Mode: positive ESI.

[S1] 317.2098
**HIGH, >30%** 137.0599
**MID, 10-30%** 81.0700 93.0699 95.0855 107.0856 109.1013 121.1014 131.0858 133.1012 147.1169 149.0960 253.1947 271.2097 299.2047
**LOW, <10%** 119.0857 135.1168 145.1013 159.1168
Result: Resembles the [M+H]+ spectrum of Normethandrone (CC1(O)CCC2C3CCC4=CC(=O)CCC4C3CCC21C, m/z 289.2162); the precursor differs by +CO. Ion C20H29O3+, neutral C20H28O3. The link is tentative. Elutes at 277 s.
Annotated peaks: m/z 253.1947 C19H25+ (CH2O2 + H2O lost); m/z 159.1168 C12H15+; m/z 149.0960 C10H13O+; m/z 147.1169 C11H15+; m/z 145.1013 C11H13+; m/z 137.0599 C8H9O2+; m/z 135.1168 C10H15+; m/z 133.1012 C10H13+; m/z 131.0858 C10H11+; m/z 121.1014 C9H13+; m/z 119.0857 C9H11+; m/z 109.1013 C8H13+; m/z 107.0856 C8H11+; m/z 95.0855 C7H11+; m/z 93.0699 C7H9+; m/z 81.0700 C6H9+

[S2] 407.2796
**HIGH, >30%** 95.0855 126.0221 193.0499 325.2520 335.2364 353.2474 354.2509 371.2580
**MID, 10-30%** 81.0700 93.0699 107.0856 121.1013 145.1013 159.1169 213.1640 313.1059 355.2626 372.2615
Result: Likely formula C24H38O5 ([M+H]+, ion C24H39O5+). Class: Steroids and steroid derivatives. Elutes at 297 s.
Annotated peaks: m/z 371.2580 C24H35O3+ (2 H2O lost); m/z 353.2474 C24H33O2+ (3 H2O lost); m/z 335.2364 C24H31O+ (H8O4 lost); m/z 325.2520 C23H33O+ (CH6O4 lost); m/z 213.1640 C16H21+; m/z 193.0499 C10H9O4+; m/z 159.1169 C12H15+; m/z 145.1013 C11H13+; m/z 121.1013 C9H13+; m/z 107.0856 C8H11+; m/z 95.0855 C7H11+; m/z 93.0699 C7H9+; m/z 81.0700 C6H9+

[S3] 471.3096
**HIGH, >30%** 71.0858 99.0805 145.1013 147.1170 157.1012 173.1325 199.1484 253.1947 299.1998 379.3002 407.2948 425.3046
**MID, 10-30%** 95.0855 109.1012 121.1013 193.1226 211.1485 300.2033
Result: Composition C29H43O5+; not identified further. Elutes at 285 s.
Annotated peaks: m/z 425.3046 C28H41O3+ (CH2O2 lost); m/z 407.2948 C28H39O2+ (CH2O2 + H2O lost); m/z 379.3002 C27H39O+ (C2H4O4 lost); m/z 299.1998 C20H27O2+; m/z 253.1947 C19H25+; m/z 211.1485 C16H19+; m/z 199.1484 C15H19+; m/z 193.1226 C12H17O2+; m/z 173.1325 C13H17+; m/z 157.1012 C12H13+; m/z 147.1170 C11H15+; m/z 145.1013 C11H13+; m/z 121.1013 C9H13+; m/z 109.1012 C8H13+; m/z 99.0805 C6H11O+; m/z 95.0855 C7H11+; m/z 71.0858 C5H11+

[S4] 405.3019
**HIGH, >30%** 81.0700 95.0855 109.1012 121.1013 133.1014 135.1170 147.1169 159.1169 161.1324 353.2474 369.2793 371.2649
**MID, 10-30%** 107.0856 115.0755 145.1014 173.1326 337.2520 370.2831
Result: Composition C25H41O4+; not identified further. Class: Steroids and steroid derivatives. Elutes at 279 s.
Annotated peaks: m/z 369.2793 C25H37O2+ (2 H2O lost); m/z 353.2474 C24H33O2+ (CH8O2 lost); m/z 337.2520 C24H33O+ (CH8O3 lost); m/z 173.1326 C13H17+; m/z 161.1324 C12H17+; m/z 159.1169 C12H15+; m/z 147.1169 C11H15+; m/z 145.1014 C11H13+; m/z 135.1170 C10H15+; m/z 133.1014 C10H13+; m/z 121.1013 C9H13+; m/z 115.0755 C6H11O2+; m/z 109.1012 C8H13+; m/z 107.0856 C8H11+; m/z 95.0855 C7H11+; m/z 81.0700 C6H9+

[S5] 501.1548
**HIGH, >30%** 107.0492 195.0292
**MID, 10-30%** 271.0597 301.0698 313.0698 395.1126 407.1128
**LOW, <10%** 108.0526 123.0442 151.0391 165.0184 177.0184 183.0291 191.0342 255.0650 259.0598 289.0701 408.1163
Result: Likely formula C29H24O8 ([M+H]+, ion C29H25O8+). Class: Diarylheptanoids. Elutes at 281 s.
Structure candidates for C29H24O8 [M+H]+, most likely first: gericudranin D, O=C1c2c(O)c(Cc3ccc(O)cc3)c(O)c(Cc3ccc(O)cc3)c2OC(c2ccc(O)cc2)C1O, p=13%; other, p=87%
Annotated peaks: m/z 407.1128 C23H19O7+ (C6H6O lost); m/z 395.1126 C22H19O7+; m/z 313.0698 C17H13O6+; m/z 301.0698 C16H13O6+; m/z 289.0701 C15H13O6+; m/z 271.0597 C15H11O5+; m/z 259.0598 C14H11O5+; m/z 255.0650 C15H11O4+; m/z 195.0292 C9H7O5+; m/z 191.0342 C10H7O4+; m/z 183.0291 C8H7O5+; m/z 177.0184 C9H5O4+; m/z 165.0184 C8H5O4+; m/z 151.0391 C8H7O3+; m/z 123.0442 C7H7O2+; m/z 107.0492 C7H7O+

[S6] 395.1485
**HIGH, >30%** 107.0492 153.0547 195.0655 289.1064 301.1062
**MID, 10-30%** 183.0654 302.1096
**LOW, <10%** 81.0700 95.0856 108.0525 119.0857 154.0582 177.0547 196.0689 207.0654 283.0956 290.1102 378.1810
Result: Likely formula C23H22O6 ([M+H]+, ion C23H23O6+). Class: Diarylheptanoids. Elutes at 296 s.
Structure candidates for C23H22O6 [M+H]+, most likely first: COc1cc(O)c(Cc2ccccc2O)c(O)c1C(=O)CCc1ccc(O)cc1, p=47%; other, p=53%
Annotated peaks: m/z 301.1062 C17H17O5+ (C6H6O lost); m/z 289.1064 C16H17O5+; m/z 283.0956 C17H15O4+; m/z 207.0654 C11H11O4+; m/z 195.0655 C10H11O4+; m/z 183.0654 C9H11O4+; m/z 177.0547 C10H9O3+; m/z 153.0547 C8H9O3+; m/z 119.0857 C9H11+; m/z 107.0492 C7H7O+; m/z 95.0856 C7H11+; m/z 81.0700 C6H9+

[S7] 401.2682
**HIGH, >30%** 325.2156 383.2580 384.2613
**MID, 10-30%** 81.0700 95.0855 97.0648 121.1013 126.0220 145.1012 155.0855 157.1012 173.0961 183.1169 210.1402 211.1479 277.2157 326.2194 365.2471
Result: Composition C25H37O4+; not identified further. Elutes at 292 s.
Structure candidates for C25H36O4 [M+H]+, most likely first: Neocyclocitrinol C, CC(=CC(O)C(C)O)C1CCC2C3=CC(=O)C4CC(=CCC(O)C4)C3CCC12C, p=10%; Cyclocitrinol, CC(O)C=CC(C)(O)C1CCC2C3=CC(=O)C4CC(=CCC(O)C4)C3CCC21C, p=9%; Isocyclocitrinol B, CC=CC(O)C(C)(O)C1CCC2C3=CC(=O)C4CC(=CCC(O)C4)C3CCC21C, p=5%; other, p=76%
Annotated peaks: m/z 383.2580 C25H35O3+ (H2O lost); m/z 365.2471 C25H33O2+ (2 H2O lost); m/z 325.2156 C22H29O2+ (C3H8O2 lost); m/z 277.2157 C18H29O2+; m/z 211.1479 C16H19+; m/z 210.1402 C16H18+•; m/z 183.1169 C14H15+; m/z 173.0961 C12H13O+; m/z 157.1012 C12H13+; m/z 155.0855 C12H11+; m/z 145.1012 C11H13+; m/z 121.1013 C9H13+; m/z 97.0648 C6H9O+; m/z 95.0855 C7H11+; m/z 81.0700 C6H9+

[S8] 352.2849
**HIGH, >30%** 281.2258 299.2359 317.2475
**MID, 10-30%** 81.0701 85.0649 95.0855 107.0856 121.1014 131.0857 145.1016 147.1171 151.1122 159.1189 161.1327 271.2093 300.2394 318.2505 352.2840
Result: Likely formula C21H34O3 ([M+NH4]+, ion C21H38NO3+). Class: Steroids and steroid derivatives. Elutes at 285 s.
Structure candidates for C21H34O3 [M+NH4]+, most likely first: 5alpha-pregnan-3alpha,11beta-diol-20-one, CC(=O)C1CCC2C3CCC4CC(O)CCC4(C)C3C(O)CC12C, p=14%; CC(=O)C1CCC2C3CC(O)C4CC(O)CCC4(C)C3CCC12C, p=10%; 3alpha,12alpha-Dihydroxy-5beta-pregnan-20-one, CC(=O)C1CCC2C3CCC4CC(O)CCC4(C)C3CC(O)C12C, p=4%; CC(=O)C1(O)CCC2C3CCC4CC(O)CCC4(C)C3CCC21C, p=4%; other, p=68%
Annotated peaks: m/z 352.2840 C21H38NO3+ (precursor); m/z 317.2475 C21H33O2+ (H2O + NH3 lost); m/z 299.2359 C21H31O+ (2 H2O + NH3 lost); m/z 281.2258 C21H29+ (H9NO3 lost); m/z 161.1327 C12H17+; m/z 151.1122 C10H15O+; m/z 147.1171 C11H15+; m/z 145.1016 C11H13+; m/z 131.0857 C10H11+; m/z 121.1014 C9H13+; m/z 107.0856 C8H11+; m/z 95.0855 C7H11+; m/z 85.0649 C5H9O+; m/z 81.0701 C6H9+

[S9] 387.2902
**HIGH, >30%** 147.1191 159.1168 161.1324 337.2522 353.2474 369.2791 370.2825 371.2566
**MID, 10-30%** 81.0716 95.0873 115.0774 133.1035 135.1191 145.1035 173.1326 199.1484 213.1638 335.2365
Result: Composition C25H39O3+; not identified further. Class: Steroids and steroid derivatives. Elutes at 280 s.
Annotated peaks: m/z 371.2566 C24H35O3+ (CH4 lost); m/z 369.2791 C25H37O2+ (H2O lost); m/z 353.2474 C24H33O2+ (CH6O lost); m/z 337.2522 C24H33O+ (CH6O2 lost); m/z 335.2365 C24H31O+ (CH8O2 lost); m/z 213.1638 C16H21+; m/z 199.1484 C15H19+; m/z 173.1326 C13H17+; m/z 161.1324 C12H17+; m/z 159.1168 C12H15+

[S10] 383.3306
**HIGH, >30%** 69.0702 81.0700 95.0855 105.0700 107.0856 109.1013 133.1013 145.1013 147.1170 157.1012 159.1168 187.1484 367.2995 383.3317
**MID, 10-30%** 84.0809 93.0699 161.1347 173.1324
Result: The ion is best explained as C27H43O+. Elutes at 295 s.
Annotated peaks: m/z 383.3317 C27H43O+ (precursor); m/z 367.2995 C26H39O+ (CH4 lost); m/z 187.1484 C14H19+; m/z 173.1324 C13H17+; m/z 159.1168 C12H15+; m/z 157.1012 C12H13+; m/z 147.1170 C11H15+; m/z 145.1013 C11H13+; m/z 133.1013 C10H13+; m/z 109.1013 C8H13+; m/z 107.0856 C8H11+; m/z 105.0700 C8H9+; m/z 95.0855 C7H11+; m/z 93.0699 C7H9+; m/z 81.0700 C6H9+; m/z 69.0702 C5H9+

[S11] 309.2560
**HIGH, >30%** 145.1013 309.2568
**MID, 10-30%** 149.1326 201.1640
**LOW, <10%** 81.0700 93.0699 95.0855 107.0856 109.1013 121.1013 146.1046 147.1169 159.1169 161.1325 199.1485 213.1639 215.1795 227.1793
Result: Composition C23H33+; not identified further. Possibly formed in the source. Elutes at 289 s.
Annotated peaks: m/z 309.2568 C23H33+ (precursor); m/z 227.1793 C17H23+ (C6H10 lost); m/z 215.1795 C16H23+ (C7H10 lost); m/z 213.1639 C16H21+ (C7H12 lost); m/z 201.1640 C15H21+; m/z 199.1485 C15H19+; m/z 161.1325 C12H17+; m/z 159.1169 C12H15+; m/z 149.1326 C11H17+; m/z 147.1169 C11H15+; m/z 145.1013 C11H13+; m/z 121.1013 C9H13+; m/z 109.1013 C8H13+; m/z 107.0856 C8H11+; m/z 95.0855 C7H11+; m/z 93.0699 C7H9+; m/z 81.0700 C6H9+

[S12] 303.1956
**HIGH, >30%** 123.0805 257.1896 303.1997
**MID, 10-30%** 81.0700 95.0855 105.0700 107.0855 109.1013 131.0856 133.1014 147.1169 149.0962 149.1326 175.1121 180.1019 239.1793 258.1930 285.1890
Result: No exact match. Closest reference: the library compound, C=C1CCC2C(C)(C(=O)O)CCCC2(C)C1CCC(=CCO)CO ([M+H-H2O]+ 319.2268), shifted by -16.0313 (-CH4). Ion formula C19H27O3+. The link is tentative. Elutes at 291 s.
Annotated peaks: m/z 257.1896 C18H25O+ (CH2O2 lost); m/z 239.1793 C18H23+ (CH2O2 + H2O lost); m/z 175.1121 C12H15O+; m/z 149.1326 C11H17+; m/z 149.0962 C10H13O+; m/z 147.1169 C11H15+; m/z 133.1014 C10H13+; m/z 131.0856 C10H11+; m/z 109.1013 C8H13+; m/z 107.0855 C8H11+; m/z 105.0700 C8H9+; m/z 95.0855 C7H11+; m/z 81.0700 C6H9+

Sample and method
Species: Mus musculus
MS platform: Q-Exactive
Preparation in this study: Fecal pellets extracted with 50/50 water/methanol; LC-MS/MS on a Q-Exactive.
Run details: material: feces; cage: 8; setting: On counter; time: collection 13; medium: high-fat diet; dose: 6 weeks; latitude and longitude as deposited: 32.84 N, 117.26 W; treatment: room air control; extract: 50/50 water/methanol; genotype: LDLR knockout
Data set: Mouse Fecal Metabolites
Keywords: Mouse, Fecal, Feces
